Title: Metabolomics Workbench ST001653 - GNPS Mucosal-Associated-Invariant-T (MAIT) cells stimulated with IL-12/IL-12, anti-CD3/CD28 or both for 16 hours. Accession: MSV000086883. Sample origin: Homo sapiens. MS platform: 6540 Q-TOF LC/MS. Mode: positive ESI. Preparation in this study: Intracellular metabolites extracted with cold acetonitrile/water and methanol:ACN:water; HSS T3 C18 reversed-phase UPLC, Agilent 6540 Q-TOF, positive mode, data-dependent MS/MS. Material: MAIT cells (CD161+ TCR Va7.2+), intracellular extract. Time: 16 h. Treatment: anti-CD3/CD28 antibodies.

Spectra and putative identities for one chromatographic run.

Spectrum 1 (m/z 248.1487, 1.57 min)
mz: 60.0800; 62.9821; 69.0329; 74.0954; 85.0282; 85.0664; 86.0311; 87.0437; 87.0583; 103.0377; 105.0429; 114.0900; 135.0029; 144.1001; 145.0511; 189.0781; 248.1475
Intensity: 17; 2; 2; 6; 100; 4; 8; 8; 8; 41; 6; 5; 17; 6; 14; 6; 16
label: C3H10N+; -; -; C4H12N+; C4H5O2+; -; -; C4H7O2+; -; -; -; -; -; -; -; -; C11H22NO5+ precursor
Best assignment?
Fragments are those of a acylcarnitine. Mass fits CAR 4:0;O, C11H21NO5, as [M+H]+.

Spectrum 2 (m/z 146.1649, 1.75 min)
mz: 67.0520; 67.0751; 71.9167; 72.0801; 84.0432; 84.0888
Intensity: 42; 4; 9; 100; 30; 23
label: -; -; -; C4H10N+; -; -
Identity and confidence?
Ion C7H20N3+, likely [M+H]+ of C7H19N3; structure open. Class: Organonitrogen compounds. (p = 0.96).
Possible structures for C7H19N3 [M+H]+ (probability): spermidine, NCCCCNCCCN: 47% | none of these: 53%

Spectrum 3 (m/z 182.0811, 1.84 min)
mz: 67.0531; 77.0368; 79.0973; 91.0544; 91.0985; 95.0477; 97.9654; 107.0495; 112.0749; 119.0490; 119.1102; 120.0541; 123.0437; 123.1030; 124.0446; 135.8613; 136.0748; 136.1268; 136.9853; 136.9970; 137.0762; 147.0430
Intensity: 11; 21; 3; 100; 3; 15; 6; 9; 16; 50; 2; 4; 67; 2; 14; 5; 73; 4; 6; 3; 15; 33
label: -; -; -; C7H7+; -; -; -; C7H7O+; -; C8H7O+; -; -; C7H7O2+; -; -; -; C8H10NO+; -; -; -; -; C9H7O2+
Best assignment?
Level 3: C9H11NO3 | [M+H]+ | Tyrosine or isomer | NC(Cc1ccc(O)cc1)C(=O)O. Belongs to Carboxylic acids and derivatives.

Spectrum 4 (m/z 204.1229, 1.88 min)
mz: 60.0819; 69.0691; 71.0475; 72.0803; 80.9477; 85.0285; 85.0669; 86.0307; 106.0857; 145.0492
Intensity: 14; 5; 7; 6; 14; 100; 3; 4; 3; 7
label: -; C5H9+; -; C4H10N+; -; C4H5O2+; -; -; -; C6H9O4+
Which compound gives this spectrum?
The ion is C9H18NO4+. Class: Carboxylic acids and derivatives. (p = 1.00)

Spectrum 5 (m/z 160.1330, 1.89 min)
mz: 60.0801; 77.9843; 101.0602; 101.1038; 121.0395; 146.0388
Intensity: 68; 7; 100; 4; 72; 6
label: C3H10N+; -; C5H9O2+; -; -; -
Best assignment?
The ion is C8H18NO2+. (p = 1.00)

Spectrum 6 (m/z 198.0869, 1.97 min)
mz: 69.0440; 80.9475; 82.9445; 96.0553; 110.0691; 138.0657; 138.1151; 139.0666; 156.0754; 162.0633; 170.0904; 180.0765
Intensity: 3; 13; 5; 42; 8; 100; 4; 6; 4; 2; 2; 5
label: -; -; -; C4H6N3+; -; C6H8N3O+; -; -; -; -; -; C8H10N3O2+
Annotation?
Ion C8H12N3O3+, likely [M+H]+ of C8H11N3O3; structure open. (p = 0.98).
Possible structures for C8H11N3O3 [M+H]+ (probability): 3-(2-acetamido-1H-imidazol-5-yl)propanoic acid, CC(=O)Nc1ncc(CCC(=O)O)[nH]1: 19% | CC(=O)Nc1nc[nH]c1CCC(=O)O (in silico): 3% | none of these: 78%

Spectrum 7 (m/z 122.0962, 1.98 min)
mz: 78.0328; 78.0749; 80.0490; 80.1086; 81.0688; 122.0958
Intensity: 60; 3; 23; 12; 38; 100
label: C5H4N+; -; C5H6N+; -; C6H9+; C8H12N+ precursor
Identity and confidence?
The ion is C8H12N+. (p = 0.93)

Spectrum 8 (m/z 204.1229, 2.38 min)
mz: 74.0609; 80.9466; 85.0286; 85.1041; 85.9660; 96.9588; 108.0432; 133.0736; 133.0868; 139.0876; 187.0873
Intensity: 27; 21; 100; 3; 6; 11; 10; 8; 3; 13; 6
label: C3H8NO+; -; C4H5O2+; -; -; -; -; -; -; -; -
What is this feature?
The ion is C9H18NO4+. (p = 0.96)

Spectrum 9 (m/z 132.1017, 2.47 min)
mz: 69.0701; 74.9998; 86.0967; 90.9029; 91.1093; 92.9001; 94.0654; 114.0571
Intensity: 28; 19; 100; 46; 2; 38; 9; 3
label: C5H9+; -; C5H12N+; -; -; -; -; -
Which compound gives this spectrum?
Ion C6H14NO2+, likely [M+H]+ of C6H13NO2; structure open. Class: Carboxylic acids and derivatives. (p = 0.99).
Possible structures for C6H13NO2 [M+H]+ (probability): Norleucine, CCCCC(N)C(=O)O: 5% | Leucine, CC(C)CC(N)C(=O)O: 5% | Isoleucine, CCC(C)C(N)C(=O)O: 5% | none of these: 85%

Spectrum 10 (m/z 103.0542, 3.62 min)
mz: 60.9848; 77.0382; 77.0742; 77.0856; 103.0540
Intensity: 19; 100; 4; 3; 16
label: -; C6H5+; -; -; C8H7+ precursor
Which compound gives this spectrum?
The ion is C8H7+. (p = 1.00)

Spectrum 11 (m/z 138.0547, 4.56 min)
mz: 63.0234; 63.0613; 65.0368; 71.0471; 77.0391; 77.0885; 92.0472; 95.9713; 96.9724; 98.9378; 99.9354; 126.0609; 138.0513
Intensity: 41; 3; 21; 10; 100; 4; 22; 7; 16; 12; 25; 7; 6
label: C5H3+; -; -; -; C6H5+; -; -; -; -; -; -; -; -
What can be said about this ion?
The ion is C7H8NO2+. (p = 0.99)

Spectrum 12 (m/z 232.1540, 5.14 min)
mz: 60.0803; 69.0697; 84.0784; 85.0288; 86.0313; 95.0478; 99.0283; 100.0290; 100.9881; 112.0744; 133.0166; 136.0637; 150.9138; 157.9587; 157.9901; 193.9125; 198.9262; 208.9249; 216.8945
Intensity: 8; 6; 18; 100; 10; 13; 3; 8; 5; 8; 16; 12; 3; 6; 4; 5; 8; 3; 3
label: C3H10N+; C5H9+; -; C4H5O2+; -; -; -; -; -; -; -; -; -; -; -; -; -; -; -
What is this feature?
The ion is C11H22NO4+. (p = 1.00)

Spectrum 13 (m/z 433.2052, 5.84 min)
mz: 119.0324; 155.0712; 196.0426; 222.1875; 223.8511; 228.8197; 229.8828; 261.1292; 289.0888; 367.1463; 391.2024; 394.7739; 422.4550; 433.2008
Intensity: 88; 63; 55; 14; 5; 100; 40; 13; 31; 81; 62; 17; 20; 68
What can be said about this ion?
Unknown.

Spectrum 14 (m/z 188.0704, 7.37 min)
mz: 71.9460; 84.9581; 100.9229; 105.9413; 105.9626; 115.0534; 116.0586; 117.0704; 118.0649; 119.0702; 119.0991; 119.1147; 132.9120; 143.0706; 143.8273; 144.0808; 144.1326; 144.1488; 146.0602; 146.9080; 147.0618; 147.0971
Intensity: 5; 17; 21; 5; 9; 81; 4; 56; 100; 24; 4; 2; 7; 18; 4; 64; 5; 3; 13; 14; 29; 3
label: -; -; -; -; -; C9H7+; -; C9H9+; C8H8N+; -; -; -; -; -; -; C10H10N+; -; -; C9H8NO+; -; -; -
Best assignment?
The ion is C11H10NO2+. (p = 0.98)

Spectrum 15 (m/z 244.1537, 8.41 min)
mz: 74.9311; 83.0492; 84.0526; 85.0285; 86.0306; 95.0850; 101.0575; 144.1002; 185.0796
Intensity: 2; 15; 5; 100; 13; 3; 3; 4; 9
label: -; C5H7O+; -; C4H5O2+; -; -; -; -; C9H13O4+
What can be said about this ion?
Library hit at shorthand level: CAR 5:1 | C12H22NO4 | [M]+. Class: acylcarnitine.

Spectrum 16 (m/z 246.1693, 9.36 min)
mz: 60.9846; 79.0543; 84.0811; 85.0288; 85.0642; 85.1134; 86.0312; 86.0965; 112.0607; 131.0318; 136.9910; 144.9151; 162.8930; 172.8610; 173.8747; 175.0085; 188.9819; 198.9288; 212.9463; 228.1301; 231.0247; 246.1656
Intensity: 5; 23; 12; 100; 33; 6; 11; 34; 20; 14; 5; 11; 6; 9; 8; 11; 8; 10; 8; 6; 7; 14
label: -; C6H7+; C5H10N+; C4H5O2+; C5H9O+; -; -; C5H12N+; -; -; -; -; -; -; -; -; -; -; -; -; -; -
Annotation?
The ion is C12H24NO4+. (p = 1.00)

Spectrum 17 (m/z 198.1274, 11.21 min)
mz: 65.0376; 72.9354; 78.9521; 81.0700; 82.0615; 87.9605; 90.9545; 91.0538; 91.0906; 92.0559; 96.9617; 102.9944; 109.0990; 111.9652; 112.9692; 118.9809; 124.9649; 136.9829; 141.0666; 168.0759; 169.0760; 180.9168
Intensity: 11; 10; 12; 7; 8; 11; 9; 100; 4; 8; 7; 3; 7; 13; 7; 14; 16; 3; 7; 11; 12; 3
label: C5H5+; -; -; C6H9+; -; -; -; C7H7+; -; -; -; -; -; -; -; -; -; -; -; -; -; -
Identity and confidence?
The ion is C14H16N+. Class: Benzene and substituted derivatives. (p = 0.93)

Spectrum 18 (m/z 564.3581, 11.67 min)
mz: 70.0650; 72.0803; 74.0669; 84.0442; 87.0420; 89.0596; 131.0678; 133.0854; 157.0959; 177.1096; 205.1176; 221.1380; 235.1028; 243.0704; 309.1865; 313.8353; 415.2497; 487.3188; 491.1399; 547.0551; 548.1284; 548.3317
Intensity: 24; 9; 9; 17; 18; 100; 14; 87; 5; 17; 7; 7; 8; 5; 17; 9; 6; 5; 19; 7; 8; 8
label: -; -; -; -; -; C4H9O2+; -; C6H13O3+; -; -; -; C10H21O5+; -; C7H15O9+; -; -; -; -; -; -; -; -
Best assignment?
The ion is C24H54NO13+. Class: Organooxygen compounds. (p = 0.98)

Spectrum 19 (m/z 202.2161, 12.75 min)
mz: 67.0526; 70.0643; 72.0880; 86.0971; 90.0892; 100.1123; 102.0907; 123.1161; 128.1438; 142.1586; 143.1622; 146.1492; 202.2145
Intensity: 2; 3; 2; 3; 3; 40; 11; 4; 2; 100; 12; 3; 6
label: -; -; -; -; -; C6H14N+; C5H12NO+; -; -; C9H20N+; -; -; C12H28NO+ precursor
Identity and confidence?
Ion C12H28NO+, likely [M+H]+ of C12H27NO; structure open. Class: Organonitrogen compounds. (p = 0.94).
Possible structures for C12H27NO [M+H]+ (probability): 4-(dibutylamino)butan-2-ol, CCCCN(CCCC)CCC(C)O (in silico): 11% | none of these: 89%

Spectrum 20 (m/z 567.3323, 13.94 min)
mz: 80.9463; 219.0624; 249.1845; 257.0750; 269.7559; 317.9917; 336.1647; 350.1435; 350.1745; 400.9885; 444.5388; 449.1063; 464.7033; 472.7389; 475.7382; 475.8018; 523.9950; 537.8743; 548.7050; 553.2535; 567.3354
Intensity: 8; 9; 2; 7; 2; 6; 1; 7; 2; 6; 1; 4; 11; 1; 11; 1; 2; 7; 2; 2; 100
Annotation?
Unknown.

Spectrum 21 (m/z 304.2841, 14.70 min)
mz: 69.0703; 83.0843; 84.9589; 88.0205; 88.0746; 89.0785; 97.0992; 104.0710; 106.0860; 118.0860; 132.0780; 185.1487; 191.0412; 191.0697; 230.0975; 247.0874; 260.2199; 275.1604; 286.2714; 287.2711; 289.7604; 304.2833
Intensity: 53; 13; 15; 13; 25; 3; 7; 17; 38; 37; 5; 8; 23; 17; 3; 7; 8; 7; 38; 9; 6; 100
label: C5H9+; -; -; -; C4H10NO+; -; -; C4H10NO2+; C4H12NO2+; C5H12NO2+; -; -; -; -; -; -; -; -; -; -; -; C17H38NO3+ precursor
Best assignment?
The ion is C17H38NO3+. (p = 0.93)

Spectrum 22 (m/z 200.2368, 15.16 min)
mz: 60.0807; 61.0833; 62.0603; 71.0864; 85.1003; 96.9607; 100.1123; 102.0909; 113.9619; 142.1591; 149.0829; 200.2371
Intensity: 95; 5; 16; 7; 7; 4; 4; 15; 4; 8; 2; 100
label: C3H10N+; -; -; C5H11+; C6H13+; -; -; -; -; C9H20N+; -; C13H30N+ precursor
What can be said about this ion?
Ion C13H30N+, likely [M]+ of C13H30N; structure open. Class: Organonitrogen compounds. (p = 0.98).
Possible structures for C13H30N [M]+ (probability): decyltrimethylammonium ion, CCCCCCCCCC[N+](C)(C)C: 46% | none of these: 54%

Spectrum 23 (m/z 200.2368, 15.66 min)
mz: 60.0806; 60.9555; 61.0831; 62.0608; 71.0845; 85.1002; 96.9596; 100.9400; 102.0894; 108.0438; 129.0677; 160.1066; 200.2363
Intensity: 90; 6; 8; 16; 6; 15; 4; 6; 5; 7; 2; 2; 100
label: C3H10N+; -; -; -; C5H11+; C6H13+; -; -; -; -; -; -; C13H30N+ precursor
Annotation?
Ion C13H30N+, likely [M]+ of C13H30N; structure open. Class: Organonitrogen compounds. (p = 0.96).
Possible structures for C13H30N [M]+ (probability): decyltrimethylammonium ion, CCCCCCCCCC[N+](C)(C)C: 46% | none of these: 54%

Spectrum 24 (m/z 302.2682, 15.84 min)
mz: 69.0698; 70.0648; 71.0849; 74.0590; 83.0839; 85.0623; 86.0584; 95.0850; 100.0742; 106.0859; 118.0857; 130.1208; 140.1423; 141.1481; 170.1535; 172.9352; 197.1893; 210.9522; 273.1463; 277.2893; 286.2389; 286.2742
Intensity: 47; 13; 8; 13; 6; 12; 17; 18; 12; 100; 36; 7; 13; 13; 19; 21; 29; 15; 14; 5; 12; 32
label: C5H9+; C4H8N+; C5H11+; C3H8NO+; -; -; -; C7H11+; -; C4H12NO2+; C5H12NO2+; -; C9H18N+; -; C10H20NO+; -; C13H25O+; -; -; -; C16H32NO3+; -
Best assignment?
The ion is C17H36NO3+. (p = 0.97)

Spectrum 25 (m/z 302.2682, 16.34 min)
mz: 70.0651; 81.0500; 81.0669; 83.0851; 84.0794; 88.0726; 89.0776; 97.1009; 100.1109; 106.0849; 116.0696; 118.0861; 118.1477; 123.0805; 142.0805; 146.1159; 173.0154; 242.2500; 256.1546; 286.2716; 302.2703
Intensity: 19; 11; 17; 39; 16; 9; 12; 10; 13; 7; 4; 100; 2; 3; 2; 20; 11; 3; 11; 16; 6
label: C4H8N+; -; -; C6H11+; -; -; -; C7H13+; -; -; -; C5H12NO2+; -; -; -; -; -; -; -; -; C17H36NO3+ precursor
Identity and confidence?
The ion is C17H36NO3+. (p = 0.97)
